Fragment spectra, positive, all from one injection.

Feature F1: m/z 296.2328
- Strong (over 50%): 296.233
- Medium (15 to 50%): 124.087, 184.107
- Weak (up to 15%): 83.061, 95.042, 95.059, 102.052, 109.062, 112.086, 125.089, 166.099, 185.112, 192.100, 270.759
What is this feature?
Ion C16H30N3O2+, likely [M+H]+ of C16H29N3O2; structure open. Estimated probability 0.96. Retention 2.4 min.
Assigned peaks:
83.061: C4H7N2+
112.086: C5H10N3+
124.087: C6H10N3+
184.107: C8H14N3O2+
296.233: C16H30N3O2+ precursor

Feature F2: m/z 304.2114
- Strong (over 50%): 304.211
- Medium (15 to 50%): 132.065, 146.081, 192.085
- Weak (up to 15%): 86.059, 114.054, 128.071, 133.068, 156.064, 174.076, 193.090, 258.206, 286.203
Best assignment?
Ion C15H30NO5+, likely [M+H]+ of C15H29NO5; structure open. Likely class: Carboxylic acids and derivatives. Estimated probability 1.00. Retention 2.7 min.
Assigned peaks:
86.059: C4H8NO+
114.054: C5H8NO2+
128.071: C6H10NO2+
132.065: C5H10NO3+
146.081: C6H12NO3+
174.076: C7H12NO4+
192.085: C7H14NO5+
258.206: C14H28NO3+ (loss of CH2O2)
304.211: C15H30NO5+ precursor

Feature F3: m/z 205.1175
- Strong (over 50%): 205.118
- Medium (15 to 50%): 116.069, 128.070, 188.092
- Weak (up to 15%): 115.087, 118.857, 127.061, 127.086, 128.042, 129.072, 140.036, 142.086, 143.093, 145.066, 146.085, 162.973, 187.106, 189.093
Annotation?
The ion is C8H17N2O4+. Likely class: Carboxylic acids and derivatives. Estimated probability 1.00. Retention 2.5 min.
Assigned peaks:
116.069: C5H10NO2+ (loss of C3H7NO2)
127.086: C6H11N2O+ (loss of C2H6O3)
128.070: C6H10NO2+ (loss of C2H7NO2)
142.086: C7H12NO2+ (loss of CH5NO2)
187.106: C8H15N2O3+ (loss of H2O)
188.092: C8H14NO4+ (loss of NH3)
205.118: C8H17N2O4+ precursor

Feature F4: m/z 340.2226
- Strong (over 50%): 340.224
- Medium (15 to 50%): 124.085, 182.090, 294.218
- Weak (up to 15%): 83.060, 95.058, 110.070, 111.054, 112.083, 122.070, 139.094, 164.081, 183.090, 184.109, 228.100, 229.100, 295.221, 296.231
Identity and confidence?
Ion C17H30N3O4+, likely [M+H]+ of C17H29N3O4; structure open. Likely class: Carboxylic acids and derivatives. Estimated probability 0.95. Retention 2.5 min.
Possible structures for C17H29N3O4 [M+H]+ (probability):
CCCCCCCCOC(=O)CCNC(Cc1cnc[nH]1)C(=O)O (in silico) (0.20)
something else (0.80)
Assigned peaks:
83.060: C4H7N2+
110.070: C5H8N3+
111.054: C5H7N2O+
122.070: C6H8N3+
164.081: C8H10N3O+
294.218: C16H28N3O2+ (loss of CH2O2)
296.231: C16H30N3O2+ (loss of CO2)
340.224: C17H30N3O4+ precursor

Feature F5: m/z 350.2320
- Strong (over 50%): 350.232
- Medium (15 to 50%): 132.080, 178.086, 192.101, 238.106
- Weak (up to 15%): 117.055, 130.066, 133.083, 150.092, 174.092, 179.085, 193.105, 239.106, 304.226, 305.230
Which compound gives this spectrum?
Ion C20H32NO4+, likely [M+H]+ of C20H31NO4; structure open. Likely class: Carboxylic acids and derivatives. Estimated probability 0.98. Retention 3.1 min.
Possible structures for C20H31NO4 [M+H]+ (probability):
CCCCC(CC)COC(=O)CCNC(Cc1ccccc1)C(=O)O (in silico) (0.16)
something else (0.84)
Assigned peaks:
130.066: C9H8N+
132.080: C9H10N+
150.092: C9H12NO+
174.092: C11H12NO+
178.086: C10H12NO2+
192.101: C11H14NO2+
238.106: C12H16NO4+
304.226: C19H30NO2+ (loss of CH2O2)
350.232: C20H32NO4+ precursor

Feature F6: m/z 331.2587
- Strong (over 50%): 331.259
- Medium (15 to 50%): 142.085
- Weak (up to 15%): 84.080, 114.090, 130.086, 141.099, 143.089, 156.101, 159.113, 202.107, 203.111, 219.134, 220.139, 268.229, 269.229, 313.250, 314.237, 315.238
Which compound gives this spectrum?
Ion C17H35N2O4+, likely [M+H]+ of C17H34N2O4; structure open. Likely class: Carboxylic acids and derivatives. Estimated probability 0.99. Retention 2.5 min.
Assigned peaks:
84.080: C5H10N+
114.090: C6H12NO+
130.086: C6H12NO2+
142.085: C7H12NO2+
156.101: C8H14NO2+
159.113: C7H15N2O2+
202.107: C9H16NO4+
219.134: C9H19N2O4+
313.250: C17H33N2O3+ (loss of H2O)
331.259: C17H35N2O4+ precursor

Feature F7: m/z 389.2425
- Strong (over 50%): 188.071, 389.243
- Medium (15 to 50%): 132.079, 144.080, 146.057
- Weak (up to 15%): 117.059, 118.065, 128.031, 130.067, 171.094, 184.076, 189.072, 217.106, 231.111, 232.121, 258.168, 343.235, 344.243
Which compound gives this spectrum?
Ion C22H33N2O4+, likely [M+H]+ of C22H32N2O4; structure open. Likely class: Carboxylic acids and derivatives. Estimated probability 0.95. Retention 3.1 min.
Possible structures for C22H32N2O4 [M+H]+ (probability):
CCCCCCCCOC(=O)CCNC(Cc1c[nH]c2ccccc12)C(=O)O (in silico) (0.09)
CCCCC(CC)COC(=O)CCNC(Cc1c[nH]c2ccccc12)C(=O)O (in silico) (0.08)
something else (0.83)
Assigned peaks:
118.065: C8H8N+
144.080: C10H10N+
188.071: C11H10NO2+
231.111: C13H15N2O2+
258.168: C13H24NO4+
343.235: C21H31N2O2+ (loss of CH2O2)
389.243: C22H33N2O4+ precursor

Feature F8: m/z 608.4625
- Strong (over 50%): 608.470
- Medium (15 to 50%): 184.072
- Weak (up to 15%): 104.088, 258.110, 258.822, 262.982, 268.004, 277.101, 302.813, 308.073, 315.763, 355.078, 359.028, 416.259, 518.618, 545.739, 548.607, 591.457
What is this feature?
[M+H]+ of LPC 24:0, C32H66NO7P (rule-based lipid annotation). Retention 9.3 min.
Assigned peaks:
184.072: C5H15NO4P+
608.470: C32H67NO7P+ precursor

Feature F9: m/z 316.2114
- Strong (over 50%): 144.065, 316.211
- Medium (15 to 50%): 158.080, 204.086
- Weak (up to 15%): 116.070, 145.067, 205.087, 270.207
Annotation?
Ion C16H30NO5+, likely [M+H]+ of C16H29NO5; structure open. Likely class: Carboxylic acids and derivatives. Estimated probability 0.99. Retention 2.7 min.
Assigned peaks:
116.070: C5H10NO2+
144.065: C6H10NO3+
158.080: C7H12NO3+
204.086: C8H14NO5+
270.207: C15H28NO3+ (loss of CH2O2)
316.211: C16H30NO5+ precursor

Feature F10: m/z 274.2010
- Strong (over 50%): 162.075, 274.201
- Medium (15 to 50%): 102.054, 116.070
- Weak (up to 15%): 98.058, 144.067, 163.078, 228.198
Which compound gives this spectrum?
Level 3: related to the [M+H]+ ion of aminoadipic-acid-C10:0, CCCCCCCCCC(=O)NC(CCCC(=O)O)C(=O)O, with -C2H2O (-42.0106 Da). That gives C14H27NO4 ([M+H]+). Treat the relationship as a lead only. Retention 2.7 min.
Assigned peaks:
102.054: C4H8NO2+
116.070: C5H10NO2+
162.075: C6H12NO4+
274.201: C14H28NO4+ precursor

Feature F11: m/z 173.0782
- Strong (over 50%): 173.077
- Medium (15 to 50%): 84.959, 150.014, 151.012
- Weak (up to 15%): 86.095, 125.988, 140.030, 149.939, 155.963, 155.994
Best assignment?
Not annotated. Retention 1.9 min.

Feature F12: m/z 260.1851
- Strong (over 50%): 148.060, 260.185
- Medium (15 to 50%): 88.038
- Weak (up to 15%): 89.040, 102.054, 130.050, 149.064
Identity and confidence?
The ion is C13H26NO4+. Likely class: Carboxylic acids and derivatives. Estimated probability 1.00. Retention 2.7 min.
Assigned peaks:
88.038: C3H6NO2+
102.054: C4H8NO2+
130.050: C5H8NO3+
148.060: C5H10NO4+
260.185: C13H26NO4+ precursor

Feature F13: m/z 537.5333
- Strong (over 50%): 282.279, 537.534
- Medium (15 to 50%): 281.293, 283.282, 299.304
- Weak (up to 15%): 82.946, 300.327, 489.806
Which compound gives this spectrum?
Ion C34H69N2O2+, likely [M+H]+ of C34H68N2O2; structure open. Likely class: Fatty Acyls. Estimated probability 0.95. Retention 13.0 min.
Possible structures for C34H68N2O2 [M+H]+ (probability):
N-[2-(hexadecanoylamino)ethyl]hexadecanamide, CCCCCCCCCCCCCCCC(=O)NCCNC(=O)CCCCCCCCCCCCCCC (0.46)
something else (0.54)
Assigned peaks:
281.293: C18H37N2+
282.279: C18H36NO+
299.304: C18H39N2O+
300.327: C19H42NO+
537.534: C34H69N2O2+ precursor

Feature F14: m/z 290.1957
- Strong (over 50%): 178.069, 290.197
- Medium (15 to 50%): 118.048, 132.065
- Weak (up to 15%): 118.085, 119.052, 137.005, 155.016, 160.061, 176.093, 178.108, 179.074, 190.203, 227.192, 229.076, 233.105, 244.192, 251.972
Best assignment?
Ion C14H28NO5+, likely [M+H]+ of C14H27NO5; structure open. Likely class: Carboxylic acids and derivatives. Estimated probability 0.94. Retention 2.7 min.
Assigned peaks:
118.048: C4H8NO3+
118.085: C5H12NO2+
132.065: C5H10NO3+
160.061: C6H10NO4+
176.093: C7H14NO4+
178.069: C6H12NO5+
178.108: C7H16NO4+
244.192: C13H26NO3+ (loss of CH2O2)
290.197: C14H28NO5+ precursor

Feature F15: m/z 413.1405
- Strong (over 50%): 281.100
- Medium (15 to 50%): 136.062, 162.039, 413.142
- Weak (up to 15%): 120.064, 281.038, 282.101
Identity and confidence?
C15H20N6O8, [M+H]+: N6-Threonylcarbamoyladenosine or an isomer (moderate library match). CC(O)C(NC(=O)Nc1ncnc2c1ncn2C1OC(CO)C(O)C1O)C(=O)O. Belongs to Nucleosides, nucleotides, and analogues > Purine nucleosides. Retention 1.9 min.
Assigned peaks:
120.064: C4H10NO3+
136.062: C5H6N5+
162.039: C5H8NO5+
281.100: C10H13N6O4+
413.142: C15H21N6O8+ precursor

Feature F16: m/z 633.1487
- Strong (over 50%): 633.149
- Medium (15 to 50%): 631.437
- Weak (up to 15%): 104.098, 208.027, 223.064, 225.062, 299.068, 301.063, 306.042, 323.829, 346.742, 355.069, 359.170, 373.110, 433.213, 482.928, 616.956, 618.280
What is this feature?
Not annotated. Retention 9.3 min.

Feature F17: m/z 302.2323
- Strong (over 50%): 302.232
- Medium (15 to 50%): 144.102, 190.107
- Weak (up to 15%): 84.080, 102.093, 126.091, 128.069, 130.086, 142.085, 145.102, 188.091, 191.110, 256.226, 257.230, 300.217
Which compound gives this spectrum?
The ion is C16H32NO4+. Likely class: Carboxylic acids and derivatives. Estimated probability 0.97. Retention 2.9 min.
Assigned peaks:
84.080: C5H10N+
126.091: C7H12NO+
128.069: C6H10NO2+
130.086: C6H12NO2+
142.085: C7H12NO2+
144.102: C7H14NO2+
188.091: C8H14NO4+
190.107: C8H16NO4+
256.226: C15H30NO2+ (loss of CH2O2)
302.232: C16H32NO4+ precursor

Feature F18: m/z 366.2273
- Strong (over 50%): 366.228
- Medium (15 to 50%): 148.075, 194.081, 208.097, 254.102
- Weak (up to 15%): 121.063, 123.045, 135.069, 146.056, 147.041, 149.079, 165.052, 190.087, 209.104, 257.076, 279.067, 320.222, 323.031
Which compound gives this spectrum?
Ion C20H32NO5+, likely [M+H]+ of C20H31NO5; structure open. Likely class: Carboxylic acids and derivatives. Estimated probability 0.94. Retention 2.9 min.
Assigned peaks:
121.063: C8H9O+
123.045: C7H7O2+
148.075: C9H10NO+
190.087: C11H12NO2+
194.081: C10H12NO3+
208.097: C11H14NO3+
254.102: C12H16NO5+
320.222: C19H30NO3+ (loss of CH2O2)
366.228: C20H32NO5+ precursor

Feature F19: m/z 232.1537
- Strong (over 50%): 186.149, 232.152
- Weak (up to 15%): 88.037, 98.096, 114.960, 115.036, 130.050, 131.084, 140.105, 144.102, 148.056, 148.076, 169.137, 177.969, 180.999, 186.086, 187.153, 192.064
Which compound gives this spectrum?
The ion is C11H22NO4+. Likely class: Carboxylic acids and derivatives. Estimated probability 0.99. Retention 2.0 min.
Assigned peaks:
98.096: C6H12N+
130.050: C5H8NO3+
131.084: C10H11+
140.105: C8H14NO+ (loss of C3H8O3)
144.102: C7H14NO2+ (loss of C4H8O2)
148.076: C9H10NO+ (loss of C2H12O3)
186.149: C10H20NO2+ (loss of CH2O2)
232.152: C11H22NO4+ precursor

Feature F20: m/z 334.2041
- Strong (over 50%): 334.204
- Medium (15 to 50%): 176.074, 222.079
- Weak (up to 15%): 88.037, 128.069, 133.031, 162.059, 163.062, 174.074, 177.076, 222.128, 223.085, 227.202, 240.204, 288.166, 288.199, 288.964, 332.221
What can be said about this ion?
Ion C16H32NO4S+, likely [M+H]+ of C16H31NO4S; structure open. Likely class: Carboxylic acids and derivatives. Estimated probability 0.95. Retention 2.9 min.
Assigned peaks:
128.069: C6H10NO2+
133.031: C5H9O2S+
162.059: C6H12NO2S+
176.074: C7H14NO2S+
222.079: C8H16NO4S+
288.199: C15H30NO2S+ (loss of CH2O2)
334.204: C16H32NO4S+ precursor

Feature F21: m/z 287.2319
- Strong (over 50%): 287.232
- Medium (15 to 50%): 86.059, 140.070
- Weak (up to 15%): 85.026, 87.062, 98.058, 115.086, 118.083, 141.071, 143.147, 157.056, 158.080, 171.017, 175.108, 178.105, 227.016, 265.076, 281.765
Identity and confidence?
Ion C15H31N2O3+, likely [M+H]+ of C15H30N2O3; structure open. Likely class: Carboxylic acids and derivatives. Estimated probability 0.93. Retention 2.6 min.
Assigned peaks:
86.059: C4H8NO+
115.086: C5H11N2O+
140.070: C7H10NO2+
141.071: C11H9+
158.080: C7H12NO3+
175.108: C7H15N2O3+
287.232: C15H31N2O3+ precursor

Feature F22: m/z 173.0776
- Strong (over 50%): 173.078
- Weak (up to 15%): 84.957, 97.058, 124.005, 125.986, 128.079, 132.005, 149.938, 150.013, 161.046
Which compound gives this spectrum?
Unknown. Retention 1.8 min.

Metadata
Source: Mus musculus
MS platform: maXis
Preparation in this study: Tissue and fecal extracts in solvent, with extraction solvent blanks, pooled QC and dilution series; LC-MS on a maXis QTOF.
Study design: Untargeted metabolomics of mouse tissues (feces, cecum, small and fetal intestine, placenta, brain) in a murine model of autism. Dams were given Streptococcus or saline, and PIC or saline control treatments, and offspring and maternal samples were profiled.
Study: CalTech murine model autism study
